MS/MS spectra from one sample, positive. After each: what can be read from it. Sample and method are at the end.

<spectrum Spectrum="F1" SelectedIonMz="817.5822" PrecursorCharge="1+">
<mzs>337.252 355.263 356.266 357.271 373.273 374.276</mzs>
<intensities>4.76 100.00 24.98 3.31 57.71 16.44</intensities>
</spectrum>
Ion formula C48H81O10+; adduct and structure open. Class: Steroids and steroid derivatives. Estimated probability 1.00. Elutes at 288 s.
Ranked candidates for C24H40O5 [2M+H]+: cholic acid, CC(CCC(=O)O)C1CCC2C3C(O)CC4CC(O)CCC4(C)C3CC(O)C12C: 0.30; other: 0.70
Fragment ions: 337.252: C24H33O+; 355.263: C24H35O2+; 373.273: C24H37O3+

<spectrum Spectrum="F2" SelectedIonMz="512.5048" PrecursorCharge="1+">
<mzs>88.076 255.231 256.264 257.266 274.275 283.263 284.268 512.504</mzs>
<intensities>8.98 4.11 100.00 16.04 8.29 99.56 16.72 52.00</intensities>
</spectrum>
Ion formula C32H66NO3+; adduct and structure open. Estimated probability 0.99. Elutes at 403 s.
Fragment ions: 88.076: C4H10NO+; 255.231: C16H31O2+; 256.264: C16H34NO+; 274.275: C16H36NO2+; 283.263: C18H35O2+; 512.504: C32H66NO3+ precursor

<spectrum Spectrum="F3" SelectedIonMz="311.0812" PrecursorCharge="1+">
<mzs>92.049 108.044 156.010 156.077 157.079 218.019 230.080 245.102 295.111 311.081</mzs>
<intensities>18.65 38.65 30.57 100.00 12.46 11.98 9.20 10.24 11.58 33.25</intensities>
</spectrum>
C12H14N4O4S, [M+H]+: Sulfadimethoxine or an isomer (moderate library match). COc1cc(NS(=O)(=O)c2ccc(N)cc2)nc(OC)n1 Alternative with the same formula: Sulfadoxine (COc1ncnc(NS(=O)(=O)c2ccc(N)cc2)c1OC). Belongs to Benzene and substituted derivatives. Elutes at 200 s.
Fragment ions: 92.049: C6H6N+; 108.044: C6H6NO+; 156.010: C4H4N4OS+•; 156.077: C6H10N3O2+; 245.102: C12H13N4O2+ (loss of H2O2S); 311.081: C12H15N4O4S+ precursor

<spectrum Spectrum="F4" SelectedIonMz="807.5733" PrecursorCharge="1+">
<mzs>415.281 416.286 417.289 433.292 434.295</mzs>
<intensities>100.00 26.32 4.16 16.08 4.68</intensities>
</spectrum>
Ion formula C48H80NaO8+; adduct and structure open. Class: Steroids and steroid derivatives. Estimated probability 1.00. Elutes at 350 s.
Fragment ions: 415.281: C24H40NaO4+; 433.292: C24H42NaO5+

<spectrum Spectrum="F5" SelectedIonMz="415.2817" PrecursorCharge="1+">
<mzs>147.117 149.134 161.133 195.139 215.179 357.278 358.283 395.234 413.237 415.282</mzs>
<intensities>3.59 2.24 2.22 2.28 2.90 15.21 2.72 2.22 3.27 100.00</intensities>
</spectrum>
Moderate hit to Deoxycholic acid, CC(CCC(=O)O)C1CCC2C3CCC4CC(O)CCC4(C)C3CC(O)C12C; C24H40O4 as [M+Na]+. The formula is firmer than the structure. Alternative with the same formula: Isodeoxycholic acid (CC(CCC(=O)O)C1CCC2C3C(O)CC4CCCCC4(C)C3CC(O)C12C). (Steroids and steroid derivatives) Possibly an in-source product of F4. Elutes at 351 s.
Fragment ions: 147.117: C11H15+; 161.133: C12H17+; 215.179: C16H23+; 415.282: C24H40NaO4+ precursor

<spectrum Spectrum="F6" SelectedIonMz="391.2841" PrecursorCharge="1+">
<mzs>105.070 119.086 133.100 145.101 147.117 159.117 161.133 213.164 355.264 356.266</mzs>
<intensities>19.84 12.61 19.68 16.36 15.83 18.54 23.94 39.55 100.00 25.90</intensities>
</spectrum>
C24H40O5, seen as [M+H-H2O]+. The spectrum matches cholic acid, C1CC2C3C(O)CC4CC(O)CCC4(C)C3CC(O)C2(C)C1C(C)CCC(=O)O (MSI level 2). Could also be CC(CCC(=O)O)C1CCC2(O)C3C(O)CC4CC(O)CCC4(C)C3CCC12C. Belongs to Lipids and lipid-like molecules / Steroids and steroid derivatives. Elutes at 291 s.
Fragment ions: 105.070: C8H9+; 119.086: C9H11+; 133.100: C10H13+; 145.101: C11H13+; 147.117: C11H15+; 159.117: C12H15+; 161.133: C12H17+; 213.164: C16H21+; 355.264: C24H35O2+ (loss of 2 H2O)

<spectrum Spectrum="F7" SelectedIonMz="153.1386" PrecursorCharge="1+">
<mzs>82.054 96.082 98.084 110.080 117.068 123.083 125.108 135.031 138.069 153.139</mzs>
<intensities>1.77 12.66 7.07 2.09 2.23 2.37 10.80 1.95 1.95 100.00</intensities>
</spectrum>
Ion formula C9H17N2+; adduct and structure open. Class: Azepanes. Estimated probability 1.00. Elutes at 410 s.
Fragment ions: 96.082: C6H10N+ (loss of C3H7N); 125.108: C7H13N2+ (loss of C2H4); 153.139: C9H17N2+ precursor

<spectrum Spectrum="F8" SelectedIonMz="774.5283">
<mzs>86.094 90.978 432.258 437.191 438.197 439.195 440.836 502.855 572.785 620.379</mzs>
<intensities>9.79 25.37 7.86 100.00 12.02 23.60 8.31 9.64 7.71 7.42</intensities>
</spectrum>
No confident match or formula. Elutes at 334 s.

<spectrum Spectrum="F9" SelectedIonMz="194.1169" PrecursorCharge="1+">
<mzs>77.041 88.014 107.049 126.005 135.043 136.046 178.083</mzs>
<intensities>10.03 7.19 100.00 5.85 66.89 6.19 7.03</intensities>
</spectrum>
Ion formula C11H16NO2+; adduct and structure open. Estimated probability 1.00. Elutes at 299 s.
Fragment ions: 107.049: C7H7O+ (loss of C4H9NO); 135.043: C8H7O2+ (loss of C3H9N)

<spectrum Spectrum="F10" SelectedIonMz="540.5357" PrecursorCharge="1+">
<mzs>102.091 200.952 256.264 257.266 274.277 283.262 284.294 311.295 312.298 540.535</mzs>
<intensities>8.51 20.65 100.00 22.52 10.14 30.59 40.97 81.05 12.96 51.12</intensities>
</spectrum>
Ion formula C34H70NO3+; adduct and structure open. Estimated probability 0.99. Elutes at 412 s.
Fragment ions: 102.091: C5H12NO+; 256.264: C16H34NO+; 283.262: C18H35O2+; 284.294: C18H38NO+; 311.295: C20H39O2+; 540.535: C34H70NO3+ precursor

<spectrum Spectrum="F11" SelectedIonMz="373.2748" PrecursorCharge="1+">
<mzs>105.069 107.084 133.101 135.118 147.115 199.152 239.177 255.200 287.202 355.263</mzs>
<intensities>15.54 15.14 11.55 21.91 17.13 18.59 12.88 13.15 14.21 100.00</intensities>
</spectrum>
Ion formula C24H37O3+; adduct and structure open. Class: Steroids and steroid derivatives. Estimated probability 0.99. Elutes at 336 s.
Fragment ions: 105.069: C8H9+; 133.101: C10H13+; 287.202: C19H27O2+ (loss of C5H10O); 355.263: C24H35O2+ (loss of H2O)

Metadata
Mass spectrometer: maXis
Study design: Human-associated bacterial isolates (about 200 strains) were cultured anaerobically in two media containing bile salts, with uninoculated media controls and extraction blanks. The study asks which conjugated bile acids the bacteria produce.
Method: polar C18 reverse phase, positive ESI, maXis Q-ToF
Medium: fecal culture medium with bile salts
Time: 72 h anaerobic incubation
Run type: medium control
Strain: Propionibacterium acnes HL044PA1
Extract: methanol
Title: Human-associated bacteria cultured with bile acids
